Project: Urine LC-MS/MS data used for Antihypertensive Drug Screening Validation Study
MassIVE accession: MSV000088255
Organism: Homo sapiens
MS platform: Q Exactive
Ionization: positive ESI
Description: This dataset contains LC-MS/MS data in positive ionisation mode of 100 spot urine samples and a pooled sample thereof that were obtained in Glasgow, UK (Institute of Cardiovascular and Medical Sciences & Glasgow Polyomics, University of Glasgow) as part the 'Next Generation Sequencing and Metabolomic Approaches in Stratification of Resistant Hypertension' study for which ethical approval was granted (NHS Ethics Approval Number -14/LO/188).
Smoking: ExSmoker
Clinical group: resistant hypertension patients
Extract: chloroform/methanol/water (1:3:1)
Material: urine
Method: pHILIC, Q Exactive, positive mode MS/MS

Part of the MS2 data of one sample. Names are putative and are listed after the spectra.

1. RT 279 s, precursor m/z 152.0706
{59.0496, 13},{65.0389, 23} C5H5+ loss of C3H5NO2,{69.0700, 2},{82.0653, 2} C5H8N+ loss of C3H2O2,{92.0498, 7} C6H6N+ loss of C2H4O2,{93.0335, 2} C6H5O+ loss of C2H5NO,{93.0573, 2},{110.0599, 100} C6H8NO+ loss of C2H2O,{111.0444, 14} C6H7O2+ loss of C2H3N,{134.0597, 2} C8H8NO+ loss of H2O,{134.0965, 5},{152.0713, 59} precursor
2. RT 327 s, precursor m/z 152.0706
{65.0389, 20} C5H5+ loss of C3H5NO2,{82.0653, 3} C5H8N+ loss of C3H2O2,{86.0968, 1},{92.0498, 7} C6H6N+ loss of C2H4O2,{93.0338, 6} C6H5O+ loss of C2H5NO,{93.0573, 1},{100.0755, 1},{105.0335, 3},{109.0527, 1},{110.0599, 100} C6H8NO+ loss of C2H2O,{111.0445, 11} C6H7O2+ loss of C2H3N,{111.1165, 1},{121.9655, 7},{123.9639, 4},{130.0503, 4},{134.0596, 1} C8H8NO+ loss of H2O,{144.1014, 1},{144.9815, 3},{146.9806, 3},{152.0713, 99} precursor
3. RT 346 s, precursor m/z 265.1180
{56.0499, 7} C3H6N+,{65.0388, 4} C5H5+,{83.0602, 8} C4H7N2+,{84.0446, 89} C4H6NO+,{91.0545, 78} C7H7+ benzyl/tropylium,{101.0704, 4} C4H9N2O+,{102.0548, 2} C4H8NO2+,{129.0655, 11} C5H9N2O2+,{130.0502, 100} C5H8NO3+ (piece *C(CCC(N)=O)C(=O)O),{136.0755, 15} C8H10NO+ (piece *NC(=O)Cc1ccccc1),{147.0769, 13} C5H11N2O3+ (piece *NC(CCC(N)=O)C(=O)O),{224.0286, 4}
4. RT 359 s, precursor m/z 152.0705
{65.0388, 24} C5H5+ loss of C3H5NO2,{82.0646, 4} C5H8N+ loss of C3H2O2,{92.0491, 10} C6H6N+ loss of C2H4O2,{93.0336, 7} C6H5O+ loss of C2H5NO,{109.0526, 2},{110.0599, 100} C6H8NO+ loss of C2H2O,{111.0444, 14} C6H7O2+ loss of C2H3N,{134.0596, 1} C8H8NO+ loss of H2O,{152.0713, 60} precursor
5. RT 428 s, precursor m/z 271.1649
{53.0027, 3},{55.0545, 38} C4H7+,{56.0498, 10} C3H6N+,{69.0335, 4} C4H5O+,{69.0694, 3} C5H9+,{81.0697, 3} C6H9+,{83.0600, 17} C4H7N2+,{84.0445, 100} C4H6NO+,{84.0803, 3},{97.1012, 13} C7H13+,{101.0705, 4} C4H9N2O+,{108.1189, 3},{125.0956, 19} C8H13O+,{129.0653, 22} C5H9N2O2+,{130.0502, 76} C5H8NO3+,{142.1220, 4} C8H16NO+,{147.0766, 24} C5H11N2O3+,{174.0532, 5},{231.9892, 3},{250.9055, 3},{254.0099, 12},{254.1444, 3}
6. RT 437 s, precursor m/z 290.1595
{55.0179, 8} C3H3O+,{57.0337, 7} C3H5O+,{58.0651, 2},{60.0812, 16} C3H10N+,{65.0389, 13} C5H5+,{73.0286, 14} C3H5O2+,{84.0803, 3},{85.0281, 100} C4H5O2+,{92.0489, 6} C6H6N+,{93.0335, 3},{101.0234, 37} C4H5O3+,{108.0443, 3},{110.0600, 75} C6H8NO+,{111.0446, 10} C6H7O2+,{129.0544, 27} C6H9O3+,{144.1014, 6} C7H14NO2+,{147.0651, 8} C6H11O4+,{152.0716, 71} C8H10NO2+,{185.0457, 8},{231.0871, 12} C10H15O6+ loss of C3H9N,{232.0263, 90},{290.1607, 82} precursor
7. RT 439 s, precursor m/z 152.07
{65.0388, 23} C5H5+ loss of C3H5NO2,{82.0653, 4} C5H8N+ loss of C3H2O2,{86.0605, 1},{92.0500, 8} C6H6N+ loss of C2H4O2,{93.0335, 4} C6H5O+ loss of C2H5NO,{110.0598, 100} C6H8NO+ loss of C2H2O,{111.0442, 14} C6H7O2+ loss of C2H3N,{134.0597, 3} C8H8NO+ loss of H2O,{152.0714, 61} precursor

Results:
1 (152.0706): [M+H]+ of Acetaminophen (C8H9NO2); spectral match. CC(=O)Nc1ccc(O)cc1 Could also be 2-Acetamidophenol (CC(=O)Nc1ccccc1O). (Benzenoids > Phenols)
2 (152.0706): Putatively 2-Acetamidophenol (C8H9NO2, [M+H]+): CC(=O)Nc1ccccc1O The isomer Acetaminophen (CC(=O)Nc1ccc(O)cc1) fits about as well. Belongs to Benzene and substituted derivatives.
3 (265.1180): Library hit: Phenylacetylglutamine; C13H16N2O4; [M+H]+; C(N)(=O)CCC(NC(=O)Cc1ccccc1)C(=O)O. Regioisomers cannot be ruled out by MS2.
4 (152.0705): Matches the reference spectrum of 2-Acetamidophenol. Formula C8H9NO2, ion [M+H]+, structure CC(=O)Nc1ccccc1O. Ambiguous: Acetaminophen (CC(=O)Nc1ccc(O)cc1) fits too.
5 (271.1649): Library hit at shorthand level: FA 8:1 amide of glutamine | C13H22N2O4 | [M+H]+. The chain is known only by its carbons and double bonds.
6 (290.1595): Level 3: CAR 6:1;O2 | C13H23NO6 | [M+H]+.
7 (152.0700): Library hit: Acetaminophen; C8H9NO2; [M+H]+; CC(=O)Nc1ccc(O)cc1. Could also be 2-Acetamidophenol (CC(=O)Nc1ccccc1O). Compound class: Benzenoids / Phenols. Co-elutes with 6, which gives this ion as a fragment: possibly formed in the source.
